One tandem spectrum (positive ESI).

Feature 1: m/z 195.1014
121.029/1000 [C7H5O2+]|95.048/299 [C6H7O+]|149.059/242 [C9H9O2+]
122.031/206|135.043/110 [C8H7O2+]|147.040/93
96.056/92|139.038/89|93.033/85 [C6H5O+]
111.045/83 [C6H7O2+]|133.107/83|80.946/78
167.071/73 [C9H11O3+]|134.061/68
Interpretation: Ion C11H15O3+, likely [M+H]+ of C11H14O3; structure open. Estimated probability 0.90. Elutes at 5.8 min.
Candidates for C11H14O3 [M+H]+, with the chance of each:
  Isobutyl 4-hydroxybenzoate, CC(C)COC(=O)c1ccc(O)cc1 8%
  Butyl salicylate, CCCCOC(=O)c1ccccc1O 6%
  Isobutyl salicylate, CC(C)COC(=O)c1ccccc1O 5%
  something else 81%

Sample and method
Mass spectrometer: maXis
Method: maXis, positive mode
Run type: blank
Study: 137 Standards maXis No Background Positive
Repository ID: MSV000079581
